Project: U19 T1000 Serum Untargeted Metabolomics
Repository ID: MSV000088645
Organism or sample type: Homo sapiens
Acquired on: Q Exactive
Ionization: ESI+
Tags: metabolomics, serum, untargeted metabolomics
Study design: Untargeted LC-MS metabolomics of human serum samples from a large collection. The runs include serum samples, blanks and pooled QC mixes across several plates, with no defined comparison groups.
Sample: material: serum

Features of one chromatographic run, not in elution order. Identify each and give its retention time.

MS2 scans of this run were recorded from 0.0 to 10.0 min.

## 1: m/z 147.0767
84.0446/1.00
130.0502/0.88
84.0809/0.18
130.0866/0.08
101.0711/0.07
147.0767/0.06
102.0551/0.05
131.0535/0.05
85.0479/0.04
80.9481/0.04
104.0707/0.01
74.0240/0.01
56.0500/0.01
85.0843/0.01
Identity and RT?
Neutral formula C5H10N2O3 ([M+H]+); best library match Glutamine, SMILES N=C(O)CCC(N)C(=O)O. Compound class: Organic acids and derivatives > Carboxylic acids and derivatives. It comes off at 0.3 min.
Peak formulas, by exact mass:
  56.0500: C3H6N+
  84.0446: C4H6NO+
  101.0711: C4H9N2O+
  102.0551: C4H8NO2+
  130.0502: C5H8NO3+
  147.0767: C5H11N2O3+ (precursor)

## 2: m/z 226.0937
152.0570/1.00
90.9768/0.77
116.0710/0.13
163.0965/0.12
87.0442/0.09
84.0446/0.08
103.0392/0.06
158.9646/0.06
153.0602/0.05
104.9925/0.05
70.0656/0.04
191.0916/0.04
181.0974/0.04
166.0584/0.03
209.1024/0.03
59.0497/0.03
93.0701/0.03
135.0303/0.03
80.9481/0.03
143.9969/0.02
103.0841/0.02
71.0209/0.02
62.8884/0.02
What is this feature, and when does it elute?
C8H12N5O3+; most likely C8H11N5O3 as [M+H]+. No structure assigned. Likely class: Imidazopyrimidines. It comes off at 0.6 min.
Peak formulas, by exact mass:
  84.0446: C4H6NO+
  87.0442: C4H7O2+
  103.0392: C4H7O3+
  116.0710: C5H10NO2+
  152.0570: C5H6N5O+
Candidates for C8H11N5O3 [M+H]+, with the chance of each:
  Acyclovir, Nc1nc(O)c2ncn(COCCO)c2n1 (0.48)
  2-amino-7-(2-hydroxyethoxymethyl)-1H-purin-6-one, Nc1nc2ncn(COCCO)c2c(=O)[nH]1 (0.05)
  other (0.47)

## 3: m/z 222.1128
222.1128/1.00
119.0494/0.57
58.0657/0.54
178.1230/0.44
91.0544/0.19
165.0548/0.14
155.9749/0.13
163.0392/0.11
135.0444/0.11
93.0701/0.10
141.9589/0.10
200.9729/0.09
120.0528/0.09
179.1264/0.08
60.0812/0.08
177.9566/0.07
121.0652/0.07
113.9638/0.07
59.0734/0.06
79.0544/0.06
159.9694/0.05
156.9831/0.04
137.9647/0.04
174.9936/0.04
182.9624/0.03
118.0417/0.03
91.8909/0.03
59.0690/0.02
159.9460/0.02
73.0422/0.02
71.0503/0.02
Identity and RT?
Composition C12H16NO3+; not identified further. It comes off at 0.2 min.
Peak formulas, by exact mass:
  58.0657: C3H8N+
  60.0812: C3H10N+
  79.0544: C6H7+
  91.0544: C7H7+
  93.0701: C7H9+
  119.0494: C8H7O+
  121.0652: C8H9O+
  135.0444: C8H7O2+
  163.0392: C9H7O3+
  165.0548: C9H9O3+
  178.1230: C11H16NO+
  222.1128: C12H16NO3+ (precursor)

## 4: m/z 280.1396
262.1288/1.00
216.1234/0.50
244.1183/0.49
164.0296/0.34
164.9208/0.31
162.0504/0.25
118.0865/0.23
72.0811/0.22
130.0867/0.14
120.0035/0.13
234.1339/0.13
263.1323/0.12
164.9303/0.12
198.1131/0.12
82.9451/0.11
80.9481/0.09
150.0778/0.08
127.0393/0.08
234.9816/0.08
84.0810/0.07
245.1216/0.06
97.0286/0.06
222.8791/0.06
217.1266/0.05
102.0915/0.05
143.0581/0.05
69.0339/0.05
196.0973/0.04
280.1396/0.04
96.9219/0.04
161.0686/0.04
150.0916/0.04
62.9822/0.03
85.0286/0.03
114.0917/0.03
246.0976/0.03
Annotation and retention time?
C11H22NO7+; most likely C11H21NO7 as [M+H]+. No structure assigned. Likely class: Carboxylic acids and derivatives. It comes off at 0.3 min.
Peak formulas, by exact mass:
  69.0339: C4H5O+
  72.0811: C4H10N+
  84.0810: C5H10N+
  97.0286: C5H5O2+
  102.0915: C5H12NO+
  118.0865: C5H12NO2+
  127.0393: C6H7O3+
  130.0867: C6H12NO2+
  196.0973: C10H14NO3+
  198.1131: C10H16NO3+
  216.1234: C10H18NO4+
  234.1339: C10H20NO5+
  244.1183: C11H18NO5+
  262.1288: C11H20NO6+
  280.1396: C11H22NO7+ (precursor)
Candidates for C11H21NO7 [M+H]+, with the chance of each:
  N-(1-deoxy-fructopyranos-1-yl)-valine betaine, CC(C)C(NCC1(O)OCC(O)C(O)C1O)C(=O)O (0.16)
  N-(1-Deoxy-1-fructosyl)valine, CC(C)C(NCC1(O)OC(CO)C(O)C1O)C(=O)O (0.13)
  CC(C)C(NCC(=O)C(O)C(O)C(O)CO)C(=O)O (0.11)
  other (0.60)

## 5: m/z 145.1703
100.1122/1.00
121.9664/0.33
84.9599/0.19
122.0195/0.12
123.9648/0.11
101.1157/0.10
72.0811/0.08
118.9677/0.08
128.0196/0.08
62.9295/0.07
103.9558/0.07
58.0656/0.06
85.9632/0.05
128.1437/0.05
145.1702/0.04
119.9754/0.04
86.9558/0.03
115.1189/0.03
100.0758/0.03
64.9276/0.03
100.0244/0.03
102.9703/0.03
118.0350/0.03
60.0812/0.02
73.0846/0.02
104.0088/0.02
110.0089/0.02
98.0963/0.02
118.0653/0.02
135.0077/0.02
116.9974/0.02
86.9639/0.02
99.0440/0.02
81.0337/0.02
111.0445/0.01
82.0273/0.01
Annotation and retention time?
C8H21N2+; most likely C8H20N2 as [M+H]+. No structure assigned. Likely class: Organonitrogen compounds. It comes off at 0.1 min.
Peak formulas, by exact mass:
  58.0656: C3H8N+
  72.0811: C4H10N+
  100.1122: C6H14N+
  128.1437: C8H18N+
  145.1702: C8H21N2+ (precursor)
Candidates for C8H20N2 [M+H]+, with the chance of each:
  N,N'-diethylbutane-1,4-diamine, CCNCCCCNCC (0.32)
  other (0.68)

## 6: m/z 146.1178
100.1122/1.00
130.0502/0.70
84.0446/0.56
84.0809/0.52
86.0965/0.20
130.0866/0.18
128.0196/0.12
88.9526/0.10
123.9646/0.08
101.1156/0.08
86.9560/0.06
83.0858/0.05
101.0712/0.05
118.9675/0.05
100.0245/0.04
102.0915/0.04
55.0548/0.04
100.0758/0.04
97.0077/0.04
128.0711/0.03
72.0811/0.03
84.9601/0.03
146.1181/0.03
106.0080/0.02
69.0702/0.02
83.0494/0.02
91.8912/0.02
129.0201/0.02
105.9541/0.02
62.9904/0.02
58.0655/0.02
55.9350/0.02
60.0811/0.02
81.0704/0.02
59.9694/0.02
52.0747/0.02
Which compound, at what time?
Composition C7H16NO2+; not identified further. Likely class: Carboxylic acids and derivatives. It comes off at 0.8 min.
Peak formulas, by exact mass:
  83.0858: C6H11+
  84.0446: C4H6NO+
  84.0809: C5H10N+
  86.0965: C5H12N+
  100.1122: C6H14N+
  130.0866: C6H12NO2+
  146.1181: C7H16NO2+ (precursor)

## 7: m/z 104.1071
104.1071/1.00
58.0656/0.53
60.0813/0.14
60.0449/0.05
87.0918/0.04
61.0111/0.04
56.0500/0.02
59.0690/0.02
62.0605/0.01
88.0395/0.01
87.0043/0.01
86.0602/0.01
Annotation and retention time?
[M]+ of C5H14NO: Choline, C[N+](C)(C)CCO. Likely class: Organonitrogen compounds. It comes off at 0.3 min.
Peak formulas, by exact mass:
  58.0656: C3H8N+ dimethyliminium
  60.0449: C2H6NO+
  60.0813: C3H10N+ protonated trimethylamine
  104.1071: C5H14NO+ (precursor)
Candidates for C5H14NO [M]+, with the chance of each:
  Choline, C[N+](C)(C)CCO (0.90)
  other (0.10)

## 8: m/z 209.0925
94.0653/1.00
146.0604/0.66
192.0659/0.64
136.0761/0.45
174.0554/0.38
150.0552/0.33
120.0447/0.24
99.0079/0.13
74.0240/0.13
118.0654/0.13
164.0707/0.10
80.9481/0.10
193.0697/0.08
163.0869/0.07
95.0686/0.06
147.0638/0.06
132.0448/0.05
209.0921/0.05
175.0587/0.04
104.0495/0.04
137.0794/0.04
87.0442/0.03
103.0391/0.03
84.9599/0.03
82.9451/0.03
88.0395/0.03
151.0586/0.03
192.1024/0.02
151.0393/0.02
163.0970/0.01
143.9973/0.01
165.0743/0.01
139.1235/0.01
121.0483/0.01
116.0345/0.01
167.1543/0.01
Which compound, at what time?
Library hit: Kynurenine; C10H12N2O3; [M+H]+; Nc1ccccc1C(=O)CC(N)C(=O)O. Belongs to Organic oxygen compounds > Organooxygen compounds. It comes off at 0.5 min.
Peak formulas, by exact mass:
  74.0240: C2H4NO2+
  88.0395: C3H6NO2+
  94.0653: C6H8N+
  99.0079: C4H3O3+
  104.0495: C7H6N+
  116.0345: C4H6NO3+
  118.0654: C8H8N+
  120.0447: C7H6NO+
  132.0448: C8H6NO+
  136.0761: C8H10NO+
  146.0604: C9H8NO+
  150.0552: C8H8NO2+
  163.0869: C9H11N2O+
  164.0707: C9H10NO2+
  174.0554: C10H8NO2+
  192.0659: C10H10NO3+
  209.0921: C10H13N2O3+ (precursor)

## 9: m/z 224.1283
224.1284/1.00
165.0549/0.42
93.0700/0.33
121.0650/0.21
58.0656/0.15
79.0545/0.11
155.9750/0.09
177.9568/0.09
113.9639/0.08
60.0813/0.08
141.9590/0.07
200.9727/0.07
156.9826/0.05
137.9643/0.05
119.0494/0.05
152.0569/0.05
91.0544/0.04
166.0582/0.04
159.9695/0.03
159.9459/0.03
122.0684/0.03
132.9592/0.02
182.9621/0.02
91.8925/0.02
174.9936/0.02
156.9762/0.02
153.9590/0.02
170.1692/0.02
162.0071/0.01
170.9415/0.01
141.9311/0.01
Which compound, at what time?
Composition C12H18NO3+; not identified further. It comes off at 0.8 min.
Peak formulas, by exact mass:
  58.0656: C3H8N+
  60.0813: C3H10N+
  79.0545: C6H7+
  91.0544: C7H7+
  93.0700: C7H9+
  119.0494: C8H7O+
  121.0650: C8H9O+
  165.0549: C9H9O3+
  224.1284: C12H18NO3+ (precursor)

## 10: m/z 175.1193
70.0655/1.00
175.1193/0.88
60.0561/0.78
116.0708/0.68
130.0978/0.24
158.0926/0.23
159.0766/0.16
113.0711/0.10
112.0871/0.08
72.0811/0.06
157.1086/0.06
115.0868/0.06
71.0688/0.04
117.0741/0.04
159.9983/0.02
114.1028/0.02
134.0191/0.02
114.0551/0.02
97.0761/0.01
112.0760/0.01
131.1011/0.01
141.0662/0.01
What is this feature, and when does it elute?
Arginine, C6H14N4O2, [M+H]+, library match (level 2). SMILES N=C(N)NCCCC(N)C(=O)O. Belongs to Carboxylic acids and derivatives. It comes off at 0.2 min.
Peak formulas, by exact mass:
  70.0655: C4H8N+
  72.0811: C4H10N+
  112.0871: C5H10N3+
  113.0711: C5H9N2O+
  114.1028: C5H12N3+
  115.0868: C5H11N2O+
  116.0708: C5H10NO2+
  130.0978: C5H12N3O+
  157.1086: C6H13N4O+
  158.0926: C6H12N3O2+
  175.1193: C6H15N4O2+ (precursor)

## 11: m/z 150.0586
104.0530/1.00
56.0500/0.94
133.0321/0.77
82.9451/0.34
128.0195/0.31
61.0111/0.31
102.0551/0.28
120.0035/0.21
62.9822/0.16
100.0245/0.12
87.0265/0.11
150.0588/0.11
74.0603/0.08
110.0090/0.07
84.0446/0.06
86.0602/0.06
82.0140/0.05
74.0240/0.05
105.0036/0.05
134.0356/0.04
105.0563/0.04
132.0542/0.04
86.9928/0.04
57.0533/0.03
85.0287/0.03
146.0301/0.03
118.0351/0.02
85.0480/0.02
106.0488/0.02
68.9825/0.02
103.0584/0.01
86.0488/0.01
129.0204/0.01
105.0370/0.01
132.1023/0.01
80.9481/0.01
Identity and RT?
[M+H]+ of C5H11NO2S. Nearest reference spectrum Methionine, CSCCC(N)C(=O)O; the fit is partial, so an isomer is as likely. Belongs to Organic acids and derivatives > Carboxylic acids and derivatives. It comes off at 0.3 min.
Peak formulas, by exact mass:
  56.0500: C3H6N+
  61.0111: C2H5S+
  74.0240: C2H4NO2+
  74.0603: C3H8NO+
  84.0446: C4H6NO+
  85.0287: C4H5O2+
  87.0265: C4H7S+
  102.0551: C4H8NO2+
  104.0530: C4H10NS+
  105.0370: C4H9OS+
  133.0321: C5H9O2S+
  150.0588: C5H12NO2S+ (precursor)

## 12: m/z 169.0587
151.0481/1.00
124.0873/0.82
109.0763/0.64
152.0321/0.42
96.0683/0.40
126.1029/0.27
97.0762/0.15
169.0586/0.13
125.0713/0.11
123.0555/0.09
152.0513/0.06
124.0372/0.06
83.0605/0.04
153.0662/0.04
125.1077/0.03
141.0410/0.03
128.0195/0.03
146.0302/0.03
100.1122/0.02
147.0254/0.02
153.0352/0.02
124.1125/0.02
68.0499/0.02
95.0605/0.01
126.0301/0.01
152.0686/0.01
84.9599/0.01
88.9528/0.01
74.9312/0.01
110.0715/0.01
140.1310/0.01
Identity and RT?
[M+Na]+ of C5H10N2O3: Glutamine, NC(=O)CCC(N)C(=O)O. Likely class: Carboxylic acids and derivatives. It comes off at 0.3 min.
Peak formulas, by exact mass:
  124.0372: C4H7NNaO2+
  151.0481: C5H8N2NaO2+
  152.0321: C5H7NNaO3+
  169.0586: C5H10N2NaO3+ (precursor)
Candidates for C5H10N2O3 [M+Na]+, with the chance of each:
  Glutamine, NC(=O)CCC(N)C(=O)O (0.94)
  other (0.06)

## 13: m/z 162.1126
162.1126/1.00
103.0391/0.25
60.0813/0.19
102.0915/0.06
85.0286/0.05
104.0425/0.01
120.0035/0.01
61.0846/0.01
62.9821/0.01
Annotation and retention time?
Composition C7H16NO3+; not identified further. It comes off at 0.3 min.
Peak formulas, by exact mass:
  60.0813: C3H10N+
  85.0286: C4H5O2+
  102.0915: C5H12NO+
  103.0391: C4H7O3+
  162.1126: C7H16NO3+ (precursor)

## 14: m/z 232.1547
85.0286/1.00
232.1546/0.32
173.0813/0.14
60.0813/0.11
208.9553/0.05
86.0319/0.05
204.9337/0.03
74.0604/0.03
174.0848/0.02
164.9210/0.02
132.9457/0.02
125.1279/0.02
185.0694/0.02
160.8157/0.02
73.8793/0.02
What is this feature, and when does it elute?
C11H21NO4, seen as [M+H]+: CAR 4:0. Branching and the place of the chain on the backbone are not determined. Belongs to acylcarnitine. It comes off at 0.6 min.
Peak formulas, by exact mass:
  60.0813: C3H10N+
  85.0286: C4H5O2+
  173.0813: C8H13O4+
  232.1546: C11H22NO4+ (precursor)

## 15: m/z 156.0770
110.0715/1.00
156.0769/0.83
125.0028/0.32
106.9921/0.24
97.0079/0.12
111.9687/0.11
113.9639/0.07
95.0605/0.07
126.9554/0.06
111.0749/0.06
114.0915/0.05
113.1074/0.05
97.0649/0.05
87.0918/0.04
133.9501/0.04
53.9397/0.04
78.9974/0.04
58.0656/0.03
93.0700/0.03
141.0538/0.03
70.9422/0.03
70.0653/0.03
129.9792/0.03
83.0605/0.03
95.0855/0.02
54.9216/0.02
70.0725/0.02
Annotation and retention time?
[M+H]+ of C6H9N3O2: histidine, NC(Cc1c[nH]cn1)C(=O)O. Likely class: Carboxylic acids and derivatives. It comes off at 0.6 min.
Peak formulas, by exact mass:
  95.0605: C5H7N2+
  110.0715: C5H8N3+ histidine immonium
  156.0769: C6H10N3O2+ (precursor)
Candidates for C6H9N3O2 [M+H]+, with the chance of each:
  histidine, NC(Cc1c[nH]cn1)C(=O)O (0.92)
  other (0.08)

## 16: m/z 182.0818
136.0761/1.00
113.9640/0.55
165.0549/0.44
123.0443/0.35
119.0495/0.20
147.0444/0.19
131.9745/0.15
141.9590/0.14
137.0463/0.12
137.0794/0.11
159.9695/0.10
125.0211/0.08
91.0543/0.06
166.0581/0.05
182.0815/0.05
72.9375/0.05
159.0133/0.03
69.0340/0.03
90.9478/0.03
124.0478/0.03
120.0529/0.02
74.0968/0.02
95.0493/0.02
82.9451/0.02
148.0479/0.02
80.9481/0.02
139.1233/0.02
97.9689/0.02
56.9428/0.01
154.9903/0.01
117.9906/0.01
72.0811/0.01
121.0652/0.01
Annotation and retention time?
[M+H]+ of C9H11NO3: Tyrosine, NC(Cc1ccc(O)cc1)C(=O)O. Likely class: Carboxylic acids and derivatives. It comes off at 0.3 min.
Peak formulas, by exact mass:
  91.0543: C7H7+ benzyl/tropylium
  119.0495: C8H7O+
  123.0443: C7H7O2+
  136.0761: C8H10NO+ tyrosine immonium
  147.0444: C9H7O2+
  165.0549: C9H9O3+
  182.0815: C9H12NO3+ (precursor)
Candidates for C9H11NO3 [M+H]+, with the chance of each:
  Tyrosine, NC(Cc1ccc(O)cc1)C(=O)O (0.94)
  other (0.06)
